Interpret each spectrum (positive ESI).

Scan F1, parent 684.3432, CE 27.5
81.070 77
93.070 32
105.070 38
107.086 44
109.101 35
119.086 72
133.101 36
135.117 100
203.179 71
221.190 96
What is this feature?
C30H54NO16+; most likely C30H50O16 as [M+NH4]+. No structure assigned.
Peak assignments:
  221.190 C15H25O+
  203.179 C15H23+
  135.117 C10H15+
  133.101 C10H13+
  119.086 C9H11+
  109.101 C8H13+
  107.086 C8H11+
  105.070 C8H9+
  93.070 C7H9+
  81.070 C6H9+

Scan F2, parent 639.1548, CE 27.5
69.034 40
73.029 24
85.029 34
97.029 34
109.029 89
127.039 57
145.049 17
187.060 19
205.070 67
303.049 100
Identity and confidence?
Composition C28H31O17+; not identified further. Class: Flavonoids.
Peak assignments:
  303.049 C15H11O7+
  205.070 C8H13O6+
  187.060 C8H11O5+
  145.049 C6H9O4+
  127.039 C6H7O3+
  109.029 C6H5O2+
  97.029 C5H5O2+
  85.029 C4H5O2+
  73.029 C3H5O2+
  69.034 C4H5O+

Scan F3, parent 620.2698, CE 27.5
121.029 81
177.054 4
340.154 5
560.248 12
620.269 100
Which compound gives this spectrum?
C31H42NO12+; most likely C31H41NO12 as [M+H]+. No structure assigned. Class: Prenol lipids.
Peak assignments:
  620.269 precursor
  560.248 C29H38NO10+ loss of C2H4O2
  340.154 C20H22NO4+
  177.054 C10H9O3+
  121.029 C7H5O2+

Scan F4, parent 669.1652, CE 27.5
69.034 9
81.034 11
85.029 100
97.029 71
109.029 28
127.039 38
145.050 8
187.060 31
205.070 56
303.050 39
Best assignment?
Composition C29H33O18+; not identified further. Class: Flavonoids.
Peak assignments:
  303.050 C15H11O7+
  205.070 C8H13O6+
  187.060 C8H11O5+
  145.050 C6H9O4+
  127.039 C6H7O3+
  109.029 C6H5O2+
  97.029 C5H5O2+
  85.029 C4H5O2+
  81.034 C5H5O+
  69.034 C4H5O+

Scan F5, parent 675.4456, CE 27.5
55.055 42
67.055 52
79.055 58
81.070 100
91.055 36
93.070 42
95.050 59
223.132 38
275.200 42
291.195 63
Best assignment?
Composition C39H63O9+; not identified further.
Peak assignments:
  291.195 C18H27O3+
  275.200 C18H27O2+
  223.132 C13H19O3+
  95.050 C6H7O+
  93.070 C7H9+
  91.055 C7H7+
  81.070 C6H9+
  79.055 C6H7+
  67.055 C5H7+
  55.055 C4H7+

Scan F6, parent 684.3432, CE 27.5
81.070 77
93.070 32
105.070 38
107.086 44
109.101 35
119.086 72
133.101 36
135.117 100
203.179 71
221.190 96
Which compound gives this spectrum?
C30H54NO16+; most likely C30H50O16 as [M+NH4]+. No structure assigned.
Peak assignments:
  221.190 C15H25O+
  203.179 C15H23+
  135.117 C10H15+
  133.101 C10H13+
  119.086 C9H11+
  109.101 C8H13+
  107.086 C8H11+
  105.070 C8H9+
  93.070 C7H9+
  81.070 C6H9+

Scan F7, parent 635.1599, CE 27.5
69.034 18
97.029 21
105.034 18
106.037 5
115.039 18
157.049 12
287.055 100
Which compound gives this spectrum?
C29H31O16+; most likely C29H30O16 as [M+H]+. No structure assigned. Class: Flavonoids.
Peak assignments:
  287.055 C15H11O6+
  157.049 C7H9O4+
  115.039 C5H7O3+
  105.034 C7H5O+
  97.029 C5H5O2+
  69.034 C4H5O+

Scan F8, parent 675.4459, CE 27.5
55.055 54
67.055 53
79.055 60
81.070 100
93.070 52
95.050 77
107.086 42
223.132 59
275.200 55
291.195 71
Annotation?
Composition C39H63O9+; not identified further.
Peak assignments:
  291.195 C18H27O3+
  275.200 C18H27O2+
  223.132 C13H19O3+
  107.086 C8H11+
  95.050 C6H7O+
  93.070 C7H9+
  81.070 C6H9+
  79.055 C6H7+
  67.055 C5H7+
  55.055 C4H7+

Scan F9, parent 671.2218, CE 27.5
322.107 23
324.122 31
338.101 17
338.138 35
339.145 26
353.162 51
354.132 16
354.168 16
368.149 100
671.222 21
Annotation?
Unknown.

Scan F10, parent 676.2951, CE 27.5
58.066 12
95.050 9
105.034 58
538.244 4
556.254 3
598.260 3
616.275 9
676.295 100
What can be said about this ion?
C34H46NO13+; most likely C34H45NO13 as [M+H]+. No structure assigned. Class: Prenol lipids.
Peak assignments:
  676.295 precursor
  616.275 C32H42NO11+ loss of C2H4O2
  556.254 C30H38NO9+ loss of C4H8O4
  538.244 C30H36NO8+ loss of C4H10O5
  105.034 C7H5O+
  95.050 C6H7O+
  58.066 C3H8N+

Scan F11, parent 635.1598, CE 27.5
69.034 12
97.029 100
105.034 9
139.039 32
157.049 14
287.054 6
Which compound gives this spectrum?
Tentative composition C29H31O16+.
Peak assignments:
  287.054 C15H11O6+
  157.049 C7H9O4+
  139.039 C7H7O3+
  105.034 C7H5O+
  97.029 C5H5O2+
  69.034 C4H5O+

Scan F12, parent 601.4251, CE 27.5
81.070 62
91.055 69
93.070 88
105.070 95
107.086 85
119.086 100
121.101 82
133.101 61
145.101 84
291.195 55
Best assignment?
Composition C40H57O4+; not identified further.
Peak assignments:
  291.195 C18H27O3+
  145.101 C11H13+
  133.101 C10H13+
  121.101 C9H13+
  119.086 C9H11+
  107.086 C8H11+
  105.070 C8H9+
  93.070 C7H9+
  91.055 C7H7+
  81.070 C6H9+

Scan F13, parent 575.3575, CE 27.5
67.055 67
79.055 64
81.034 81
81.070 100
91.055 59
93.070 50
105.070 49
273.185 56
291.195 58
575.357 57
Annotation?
Composition C33H51O8+; not identified further.
Peak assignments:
  575.357 precursor
  291.195 C18H27O3+
  273.185 C18H25O2+
  105.070 C8H9+
  93.070 C7H9+
  91.055 C7H7+
  81.070 C6H9+
  81.034 C5H5O+
  79.055 C6H7+
  67.055 C5H7+

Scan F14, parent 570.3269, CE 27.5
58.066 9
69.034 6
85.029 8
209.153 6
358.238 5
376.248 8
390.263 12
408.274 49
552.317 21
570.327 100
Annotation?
Composition C29H48NO10+; not identified further. Class: Prenol lipids.
Peak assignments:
  570.327 precursor
  552.317 C29H46NO9+ loss of H2O
  408.274 C23H38NO5+ loss of C6H10O5
  390.263 C23H36NO4+ loss of C6H12O6
  376.248 C22H34NO4+ loss of C7H14O6
  358.238 C22H32NO3+
  85.029 C4H5O2+
  69.034 C4H5O+
  58.066 C3H8N+

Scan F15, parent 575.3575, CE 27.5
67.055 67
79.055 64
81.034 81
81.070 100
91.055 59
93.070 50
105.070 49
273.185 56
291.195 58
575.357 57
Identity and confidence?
Composition C33H51O8+; not identified further.
Peak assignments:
  575.357 precursor
  291.195 C18H27O3+
  273.185 C18H25O2+
  105.070 C8H9+
  93.070 C7H9+
  91.055 C7H7+
  81.070 C6H9+
  81.034 C5H5O+
  79.055 C6H7+
  67.055 C5H7+

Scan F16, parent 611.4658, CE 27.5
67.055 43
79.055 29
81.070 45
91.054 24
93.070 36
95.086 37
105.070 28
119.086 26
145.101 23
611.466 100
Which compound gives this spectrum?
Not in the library, but it fragments like DG 36:6 offset by -2.0157 = -H2. Formula C39H62O5, [M+H]+. Most simply two fewer hydrogens (one more ring or double bond), position undetermined. The formula is firmer than the structure.
Peak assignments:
  611.466 precursor
  145.101 C11H13+
  119.086 C9H11+
  105.070 C8H9+
  95.086 C7H11+
  93.070 C7H9+
  91.054 C7H7+
  81.070 C6H9+
  79.055 C6H7+
  67.055 C5H7+

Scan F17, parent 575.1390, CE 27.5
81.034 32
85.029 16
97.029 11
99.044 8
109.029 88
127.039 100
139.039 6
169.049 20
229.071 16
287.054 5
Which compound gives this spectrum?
Composition C27H27O14+; not identified further. Class: Flavonoids.
Peak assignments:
  229.071 C10H13O6+
  169.049 C8H9O4+
  139.039 C7H7O3+
  127.039 C6H7O3+
  109.029 C6H5O2+
  99.044 C5H7O2+
  97.029 C5H5O2+
  85.029 C4H5O2+
  81.034 C5H5O+

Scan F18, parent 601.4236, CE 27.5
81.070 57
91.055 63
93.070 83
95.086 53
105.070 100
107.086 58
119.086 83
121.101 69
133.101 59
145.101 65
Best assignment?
Composition C40H57O4+; not identified further. Class: Prenol lipids.
Peak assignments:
  145.101 C11H13+
  133.101 C10H13+
  121.101 C9H13+
  119.086 C9H11+
  107.086 C8H11+
  105.070 C8H9+
  95.086 C7H11+
  93.070 C7H9+
  91.055 C7H7+
  81.070 C6H9+

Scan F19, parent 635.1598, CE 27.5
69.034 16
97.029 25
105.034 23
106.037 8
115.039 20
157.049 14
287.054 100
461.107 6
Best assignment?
C29H31O16+; most likely C29H30O16 as [M+H]+. No structure assigned. Class: Flavonoids.
Peak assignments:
  461.107 C22H21O11+ loss of C7H10O5
  287.054 C15H11O6+
  157.049 C7H9O4+
  115.039 C5H7O3+
  105.034 C7H5O+
  97.029 C5H5O2+
  69.034 C4H5O+

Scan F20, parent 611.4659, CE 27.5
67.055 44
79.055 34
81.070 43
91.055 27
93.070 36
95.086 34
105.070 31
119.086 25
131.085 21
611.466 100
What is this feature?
Level 3: related to DG 36:6, with -H2 (-2.0157 Da). That gives C39H62O5 ([M+H]+). Probably two fewer hydrogens (one more ring or double bond); the site is not known. Treat the relationship as a lead only.
Peak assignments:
  611.466 precursor
  131.085 C10H11+
  119.086 C9H11+
  105.070 C8H9+
  95.086 C7H11+
  93.070 C7H9+
  91.055 C7H7+
  81.070 C6H9+
  79.055 C6H7+
  67.055 C5H7+

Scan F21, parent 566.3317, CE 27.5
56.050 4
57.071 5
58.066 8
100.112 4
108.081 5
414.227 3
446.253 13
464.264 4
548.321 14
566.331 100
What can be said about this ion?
C30H48NO9+; most likely C30H47NO9 as [M+H]+. No structure assigned. Class: Prenol lipids.
Peak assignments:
  566.331 precursor
  548.321 C30H46NO8+ loss of H2O
  464.264 C25H38NO7+ loss of C5H10O2
  446.253 C25H36NO6+ loss of C5H12O3
  414.227 C21H34O8+•
  108.081 C7H10N+
  100.112 C6H14N+
  58.066 C3H8N+
  57.071 C4H9+
  56.050 C3H6N+

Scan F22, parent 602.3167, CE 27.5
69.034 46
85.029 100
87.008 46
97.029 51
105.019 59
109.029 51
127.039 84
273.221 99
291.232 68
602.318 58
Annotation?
C29H48NO12+; most likely C29H44O12 as [M+NH4]+. No structure assigned. Class: Prenol lipids.
Peak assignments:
  602.318 precursor
  291.232 C19H31O2+
  273.221 C19H29O+
  127.039 C6H7O3+
  109.029 C6H5O2+
  105.019 C3H5O4+
  97.029 C5H5O2+
  87.008 C3H3O3+
  85.029 C4H5O2+
  69.034 C4H5O+

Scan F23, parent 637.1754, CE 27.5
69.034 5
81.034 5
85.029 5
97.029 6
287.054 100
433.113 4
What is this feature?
C29H33O16+; most likely C29H32O16 as [M+H]+. No structure assigned. Class: Flavonoids.
Possible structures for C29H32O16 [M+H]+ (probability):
  0.18 Kaempferol 3-(6''-acetylgalactoside) 7-rhamnoside, CC(=O)OCC1OC(Oc2c(-c3ccc(O)cc3)oc3cc(OC4OC(C)C(O)C(O)C4O)cc(O)c3c2=O)C(O)C(O)C1O
  0.82 something else
Peak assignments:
  433.113 C21H21O10+
  287.054 C15H11O6+
  97.029 C5H5O2+
  85.029 C4H5O2+
  81.034 C5H5O+
  69.034 C4H5O+

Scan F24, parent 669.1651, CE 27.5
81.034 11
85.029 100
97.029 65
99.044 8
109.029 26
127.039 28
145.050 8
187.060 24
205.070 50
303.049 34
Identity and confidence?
Composition C29H33O18+; not identified further. Class: Flavonoids.
Peak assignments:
  303.049 C15H11O7+
  205.070 C8H13O6+
  187.060 C8H11O5+
  145.050 C6H9O4+
  127.039 C6H7O3+
  109.029 C6H5O2+
  99.044 C5H7O2+
  97.029 C5H5O2+
  85.029 C4H5O2+
  81.034 C5H5O+

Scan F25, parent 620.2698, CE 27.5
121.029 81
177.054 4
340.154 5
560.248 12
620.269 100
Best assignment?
C31H42NO12+; most likely C31H41NO12 as [M+H]+. No structure assigned. Class: Prenol lipids.
Peak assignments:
  620.269 precursor
  560.248 C29H38NO10+ loss of C2H4O2
  340.154 C20H22NO4+
  177.054 C10H9O3+
  121.029 C7H5O2+

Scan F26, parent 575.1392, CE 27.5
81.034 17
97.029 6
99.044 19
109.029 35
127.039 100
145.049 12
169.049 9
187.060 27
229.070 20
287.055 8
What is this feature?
Composition C27H27O14+; not identified further. Class: Flavonoids.
Peak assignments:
  287.055 C15H11O6+
  229.070 C10H13O6+
  187.060 C8H11O5+
  169.049 C8H9O4+
  145.049 C6H9O4+
  127.039 C6H7O3+
  109.029 C6H5O2+
  99.044 C5H7O2+
  97.029 C5H5O2+
  81.034 C5H5O+

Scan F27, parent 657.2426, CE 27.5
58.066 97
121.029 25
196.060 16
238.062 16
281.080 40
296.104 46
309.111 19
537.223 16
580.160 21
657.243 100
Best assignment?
No confident match or formula.

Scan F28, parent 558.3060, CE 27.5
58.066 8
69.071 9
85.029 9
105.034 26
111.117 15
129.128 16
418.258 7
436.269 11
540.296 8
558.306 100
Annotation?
Composition C31H44NO8+; not identified further. Class: Prenol lipids.
Peak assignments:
  558.306 precursor
  540.296 C31H42NO7+ loss of H2O
  436.269 C24H38NO6+ loss of C7H6O2
  418.258 C24H36NO5+ loss of C7H8O3
  129.128 C8H17O+
  111.117 C8H15+
  105.034 C7H5O+
  85.029 C4H5O2+
  69.071 C5H9+
  58.066 C3H8N+

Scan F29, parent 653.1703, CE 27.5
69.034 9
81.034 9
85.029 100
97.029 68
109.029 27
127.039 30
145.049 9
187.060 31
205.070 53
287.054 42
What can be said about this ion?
Composition C29H33O17+; not identified further. Class: Flavonoids.
Peak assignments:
  287.054 C15H11O6+
  205.070 C8H13O6+
  187.060 C8H11O5+
  145.049 C6H9O4+
  127.039 C6H7O3+
  109.029 C6H5O2+
  97.029 C5H5O2+
  85.029 C4H5O2+
  81.034 C5H5O+
  69.034 C4H5O+

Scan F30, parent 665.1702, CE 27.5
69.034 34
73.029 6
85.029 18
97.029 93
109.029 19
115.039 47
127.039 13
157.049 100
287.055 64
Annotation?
Composition C30H33O17+; not identified further. Class: Flavonoids.
Peak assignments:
  287.055 C15H11O6+
  157.049 C7H9O4+
  127.039 C6H7O3+
  115.039 C5H7O3+
  109.029 C6H5O2+
  97.029 C5H5O2+
  85.029 C4H5O2+
  73.029 C3H5O2+
  69.034 C4H5O+

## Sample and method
Species named by the depositors: Aconitum carmichaelii
MS platform: Q Exactive
Project: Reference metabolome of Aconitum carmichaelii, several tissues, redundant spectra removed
